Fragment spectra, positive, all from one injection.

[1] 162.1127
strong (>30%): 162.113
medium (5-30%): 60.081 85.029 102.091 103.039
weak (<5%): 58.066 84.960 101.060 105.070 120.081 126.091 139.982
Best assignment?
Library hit: Carnitine; C7H15NO3; [M+H]+; C[N+](C)(C)CC(O)CC(=O)[O-]. Class: Organic nitrogen compounds / Organonitrogen compounds. Retention 28 s.

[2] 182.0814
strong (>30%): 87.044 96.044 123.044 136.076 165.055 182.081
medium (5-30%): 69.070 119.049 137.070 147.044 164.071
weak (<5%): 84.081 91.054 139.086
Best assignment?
Ion formula C9H12NO3+; adduct and structure open. Confidence 1.00. Retention 29 s.

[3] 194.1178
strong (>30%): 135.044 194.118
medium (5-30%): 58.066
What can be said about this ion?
Assigned ions: 135.044 C8H7O2+, 58.066 C3H8N+. C11H16NO2+; most likely C11H15NO2 as [M+H]+. No structure assigned. Confidence 0.93. Retention 45 s.
Ranked candidates for C11H15NO2 [M+H]+: 1,3-Benzodioxolylbutanamine, CCC(N)Cc1ccc2c(c1)OCO2 11%; 3-[[ethyl(methyl)amino]methyl]benzoic acid, CCN(C)Cc1cccc(C(=O)O)c1 5%; CNC(C)Cc1cccc(C(=O)O)c1 (in silico) 3%; other 81%

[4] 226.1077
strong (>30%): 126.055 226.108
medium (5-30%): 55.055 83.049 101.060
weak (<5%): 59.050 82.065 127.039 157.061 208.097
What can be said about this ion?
Tentative composition C11H16NO4+. Confidence 0.63. Retention 51 s.
Ranked candidates for C11H15NO4 [M+H]+: 5-(3-hydroxy-2-methyl-4-oxo-1-pyridinyl)pentanoic acid, Cc1c(O)c(=O)ccn1CCCCC(=O)O 35%; other 65%

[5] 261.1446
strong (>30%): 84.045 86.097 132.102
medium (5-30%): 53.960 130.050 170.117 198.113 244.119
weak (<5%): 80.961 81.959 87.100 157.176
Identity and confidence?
Losses: C5H7NO3 (pyroglutamic acid) to 132.102. Marker ions: 86.097 leucine/isoleucine immonium. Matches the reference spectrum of gamma-Glutamylleucine. Formula C11H20N2O5, ion [M+H]+, structure OC(=O)C(N)CCC(=O)NC(CC(C)C)C(=O)O. No standard was run, so an isomer is possible. Class: Organic acids and derivatives / Carboxylic acids and derivatives. Retention 53 s.

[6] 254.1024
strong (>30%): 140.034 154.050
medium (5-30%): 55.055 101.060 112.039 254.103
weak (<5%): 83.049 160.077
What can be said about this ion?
Ion formula C12H16NO5+; adduct and structure open. Likely class: Pyridines and derivatives. Confidence 0.99. Retention 58 s.

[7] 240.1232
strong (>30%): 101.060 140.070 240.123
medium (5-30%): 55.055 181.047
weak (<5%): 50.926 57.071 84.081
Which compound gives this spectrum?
Fragments: 140.070 C7H10NO2+, 101.060 C5H9O2+. Ion formula C12H18NO4+; adduct and structure open. Confidence 0.99. Retention 62 s.
Ranked candidates for C12H17NO4 [M+H]+: CCc1c(O)c(=O)ccn1CCCCC(=O)O (in silico) 17%; other 83%

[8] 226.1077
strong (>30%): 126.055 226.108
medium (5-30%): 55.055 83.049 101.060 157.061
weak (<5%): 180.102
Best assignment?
Tentative composition C11H16NO4+. Confidence 0.63. Retention 71 s.
Ranked candidates for C11H15NO4 [M+H]+: 5-(3-hydroxy-2-methyl-4-oxo-1-pyridinyl)pentanoic acid, Cc1c(O)c(=O)ccn1CCCCC(=O)O 35%; other 65%

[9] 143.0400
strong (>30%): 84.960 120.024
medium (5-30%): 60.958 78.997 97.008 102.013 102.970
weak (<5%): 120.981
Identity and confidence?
Unassigned. Retention 149 s.

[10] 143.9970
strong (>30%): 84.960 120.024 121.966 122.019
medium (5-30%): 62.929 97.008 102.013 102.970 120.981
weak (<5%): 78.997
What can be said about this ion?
Unknown. Retention 169 s.

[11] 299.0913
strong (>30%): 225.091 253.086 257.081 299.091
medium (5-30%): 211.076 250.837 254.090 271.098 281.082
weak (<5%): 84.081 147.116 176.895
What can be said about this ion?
Ion formula C17H15O5+; adduct and structure open. Confidence 1.00. Retention 194 s.

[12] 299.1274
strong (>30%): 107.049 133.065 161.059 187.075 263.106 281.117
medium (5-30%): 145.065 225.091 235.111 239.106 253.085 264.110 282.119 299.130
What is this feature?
Putatively Enterolactone (C18H18O4, [M+H]+): O=C1OCC(Cc2cccc(O)c2)C1Cc1cccc(O)c1. Class: Furanoid lignans. Retention 196 s.

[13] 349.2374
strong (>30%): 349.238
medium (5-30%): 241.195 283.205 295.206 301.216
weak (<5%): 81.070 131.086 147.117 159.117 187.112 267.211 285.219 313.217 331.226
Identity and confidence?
Fragment formulas: 301.216 C20H29O2+, 295.206 C21H27O+, 283.205 C20H27O+, 241.195 C18H25+. Ion formula C21H33O4+; adduct and structure open. Confidence 1.00. Retention 196 s.

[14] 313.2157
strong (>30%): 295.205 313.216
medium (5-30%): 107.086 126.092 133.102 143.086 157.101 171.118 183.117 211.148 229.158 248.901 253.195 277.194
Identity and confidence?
Ion formula C21H29O2+; adduct and structure open. Confidence 0.97. Retention 201 s.
Ranked candidates for C21H28O2 [M+H]+: CC(=O)C1CCC2C3=CC=C4CC(O)CCC4(C)C3=CCC12C 13%; dydrogesterone, CC(=O)C1CCC2C3C=CC4=CC(=O)CCC4(C)C3CCC12C 8%; CC(=O)C1CCC2C3=CC=C4CC(=CCC(O)C4)C3CCC12C 5%; other 74%

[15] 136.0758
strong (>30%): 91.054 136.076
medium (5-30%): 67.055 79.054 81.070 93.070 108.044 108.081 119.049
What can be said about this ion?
Ion formula C8H10NO+; adduct and structure open. Confidence 1.00. Retention 202 s.

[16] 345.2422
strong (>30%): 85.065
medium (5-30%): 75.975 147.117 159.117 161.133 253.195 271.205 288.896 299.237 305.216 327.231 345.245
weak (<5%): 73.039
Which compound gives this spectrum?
Ion formula C22H33O3+; adduct and structure open. Confidence 1.00. Retention 237 s.

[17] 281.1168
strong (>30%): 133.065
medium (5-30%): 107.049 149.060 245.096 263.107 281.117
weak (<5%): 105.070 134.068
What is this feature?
Fragments: 263.107 C18H15O2+, 133.065 C9H9O+. Ion formula C18H17O3+; adduct and structure open. Likely class: Furanoid lignans. Confidence 0.98. Retention 256 s.

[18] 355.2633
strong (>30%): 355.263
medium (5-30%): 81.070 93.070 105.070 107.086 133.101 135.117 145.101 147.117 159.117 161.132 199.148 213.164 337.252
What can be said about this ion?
Peaks explained: 213.164 C16H21+, 159.117 C12H15+, 105.070 C8H9+, 81.070 C6H9+. Ion formula C24H35O2+; adduct and structure open. Likely class: Steroids and steroid derivatives. Confidence 1.00. Retention 263 s.

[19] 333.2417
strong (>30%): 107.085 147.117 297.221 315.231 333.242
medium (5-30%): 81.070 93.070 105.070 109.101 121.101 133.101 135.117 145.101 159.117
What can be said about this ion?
Peaks explained: 315.231 C21H31O2+, 297.221 C21H29O+, 147.117 C11H15+, 107.085 C8H11+, 105.070 C8H9+, 81.070 C6H9+. C21H33O3+; most likely C21H32O3 as [M+H]+. No structure assigned. Likely class: Steroids and steroid derivatives. Confidence 0.85. Retention 271 s.
Ranked candidates for C21H32O3 [M+H]+: Alfaxalone, CC(=O)C1CCC2C3CCC4CC(O)CCC4(C)C3C(=O)CC12C 30%; CC(=O)C1=CCC2C3CCC4CC(O)C(O)CC4(C)C3CCC12C 13%; 21-Hydroxypregnenolone, CC12CCC(O)CC1=CCC1C2CCC2(C)C(C(=O)CO)CCC12 12%; CC(=O)C1CCC2C3CC(O)=C4CC(O)CCC4(C)C3CCC12C 8%; other 37%

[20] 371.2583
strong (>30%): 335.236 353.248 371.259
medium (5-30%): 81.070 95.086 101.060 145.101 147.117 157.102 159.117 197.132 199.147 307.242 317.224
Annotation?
Peaks explained: 353.248 C24H33O2+, 335.236 C24H31O+, 157.102 C12H13+, 95.086 C7H11+. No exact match. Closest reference: 12-Ketolithocholic acid, CC(CCC(=O)O)C1CCC2C3CCC4CC(O)CCC4(C)C3CC(=O)C12C ([M+H-H2O]+ 373.2737), shifted by -2.0157 (-H2). Ion formula C24H35O3+. The link is tentative. Retention 278 s.

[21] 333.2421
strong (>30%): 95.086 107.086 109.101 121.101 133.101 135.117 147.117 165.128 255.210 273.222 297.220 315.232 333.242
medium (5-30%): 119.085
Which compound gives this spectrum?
Peaks explained: 315.232 C21H31O2+, 297.220 C21H29O+, 95.086 C7H11+. C21H33O3+; most likely C21H32O3 as [M+H]+. No structure assigned. Confidence 0.86. Retention 287 s.
Ranked candidates for C21H32O3 [M+H]+: Alfaxalone, CC(=O)C1CCC2C3CCC4CC(O)CCC4(C)C3C(=O)CC12C 24%; CC(=O)C1CCC2C3CCC4CCC(O)CC4(C)C3C(=O)CC12C 6%; CC(=O)C1CCC2C3CCC4CCCC(O)C4(C)C3C(=O)CC12C 5%; CC(=O)C1CCC2C3CCC4CC(O)C(=O)CC4(C)C3CCC12C 5%; CC(=O)C1CCC2(C)C(CCC3C4CCC(=O)OC4(C)CCC32)C1 (in silico) 3%; other 57%

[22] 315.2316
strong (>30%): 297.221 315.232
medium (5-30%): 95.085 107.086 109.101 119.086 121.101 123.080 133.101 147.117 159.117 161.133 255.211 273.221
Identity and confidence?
Ion formula C21H31O2+; adduct and structure open. Likely class: Steroids and steroid derivatives. Confidence 1.00. Retention 287 s.

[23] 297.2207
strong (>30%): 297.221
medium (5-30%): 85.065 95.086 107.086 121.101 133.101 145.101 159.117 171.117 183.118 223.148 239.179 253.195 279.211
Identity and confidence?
Assigned ions: 279.211 C21H27+, 171.117 C13H15+, 85.065 C5H9O+. Ion formula C21H29O+; adduct and structure open. Likely class: Steroids and steroid derivatives. Confidence 0.96. Retention 288 s.

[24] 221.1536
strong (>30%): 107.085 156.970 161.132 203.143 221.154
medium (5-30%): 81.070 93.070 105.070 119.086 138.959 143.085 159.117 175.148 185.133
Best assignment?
Ion formula C14H21O2+; adduct and structure open. Confidence 1.00. Retention 299 s.

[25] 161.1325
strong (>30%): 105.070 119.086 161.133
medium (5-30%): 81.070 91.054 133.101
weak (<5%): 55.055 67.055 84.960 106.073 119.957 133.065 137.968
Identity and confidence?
Ion formula C12H17+; adduct and structure open. Confidence 1.00. Retention 300 s.

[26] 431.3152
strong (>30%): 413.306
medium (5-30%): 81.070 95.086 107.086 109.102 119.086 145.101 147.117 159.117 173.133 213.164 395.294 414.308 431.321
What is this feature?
Ion formula C27H43O4+; adduct and structure open. Likely class: Steroids and steroid derivatives. Confidence 1.00. Retention 301 s.
Ranked candidates: CC(CCCC(C)(O)C(=O)O)C1CCC2C3C(O)CC4CC(O)CCC4(C)C3CC(O)C12C as [M+H-2H2O]+ 12%; CC(=CCCC(C)C1CCC2C3C(O)CC4CC(O)CCC4(C)C3CC(O)C12C)C(=O)O as [M+H-H2O]+ 4%; CC(CCC(O)C(C)C(=O)O)C1CCC2C3C(O)CC4CC(O)CCC4(C)C3CC(O)C12C as [M+H-2H2O]+ 3%; other 81%

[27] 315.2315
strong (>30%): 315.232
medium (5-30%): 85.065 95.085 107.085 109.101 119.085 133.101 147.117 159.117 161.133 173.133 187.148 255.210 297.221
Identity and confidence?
Ion formula C21H31O2+; adduct and structure open. Likely class: Steroids and steroid derivatives. Confidence 1.00. Retention 303 s.

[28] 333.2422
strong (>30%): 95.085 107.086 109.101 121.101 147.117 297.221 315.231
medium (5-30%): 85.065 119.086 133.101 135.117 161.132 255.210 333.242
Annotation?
Fragments: 315.231 C21H31O2+, 297.221 C21H29O+, 147.117 C11H15+, 109.101 C8H13+, 107.086 C8H11+, 95.085 C7H11+. C21H33O3+; most likely C21H32O3 as [M+H]+. No structure assigned. Confidence 0.87. Retention 303 s.
Ranked candidates for C21H32O3 [M+H]+: Alfaxalone, CC(=O)C1CCC2C3CCC4CC(O)CCC4(C)C3C(=O)CC12C 24%; CC(=O)C1CCC2C3CCC4CCC(O)CC4(C)C3C(=O)CC12C 6%; CC(=O)C1CCC2C3CCC4CCCC(O)C4(C)C3C(=O)CC12C 5%; CC(=O)C1CCC2C3CCC4CC(O)C(=O)CC4(C)C3CCC12C 5%; CC(=O)C1CCC2(C)C(CCC3C4CCC(=O)OC4(C)CCC32)C1 (in silico) 3%; other 57%

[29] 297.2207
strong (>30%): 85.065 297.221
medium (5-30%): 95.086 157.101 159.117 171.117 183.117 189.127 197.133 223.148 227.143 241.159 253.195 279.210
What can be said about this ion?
Ion formula C21H29O+; adduct and structure open. Likely class: Steroids and steroid derivatives. Confidence 0.96. Retention 303 s.

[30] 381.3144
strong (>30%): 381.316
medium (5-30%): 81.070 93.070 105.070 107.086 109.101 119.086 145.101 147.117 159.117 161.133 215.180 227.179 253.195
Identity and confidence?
Main product ions: 159.117 C12H15+, 145.101 C11H13+, 109.101 C8H13+, 81.070 C6H9+. Ion formula C27H41O+; adduct and structure open. Likely class: Steroids and steroid derivatives. Confidence 1.00. Retention 304 s.

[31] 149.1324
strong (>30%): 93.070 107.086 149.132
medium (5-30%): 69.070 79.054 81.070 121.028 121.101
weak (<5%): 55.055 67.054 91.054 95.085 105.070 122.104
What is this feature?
Ion formula C11H17+; adduct and structure open. Confidence 1.00. Retention 319 s.

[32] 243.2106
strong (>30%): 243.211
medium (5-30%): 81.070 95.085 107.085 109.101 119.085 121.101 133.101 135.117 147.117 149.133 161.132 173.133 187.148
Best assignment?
Ion formula C18H27+; adduct and structure open. Confidence 1.00. Retention 320 s.

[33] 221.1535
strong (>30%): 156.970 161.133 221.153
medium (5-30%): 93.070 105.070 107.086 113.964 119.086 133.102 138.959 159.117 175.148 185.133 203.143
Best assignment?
Peaks explained: 203.143 C14H19O+, 161.133 C12H17+. Ion formula C14H21O2+; adduct and structure open. Confidence 1.00. Retention 321 s.

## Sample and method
Organism: Rattus norvegicus
Mass spectrometer: Q Exactive
Sample: method: C18 reverse phase, positive mode, Q Exactive; extract: 50% MeOH; setting: site MI; material: cecum
Dataset: CMI - SEED - Cecum Metabolomics
Accession: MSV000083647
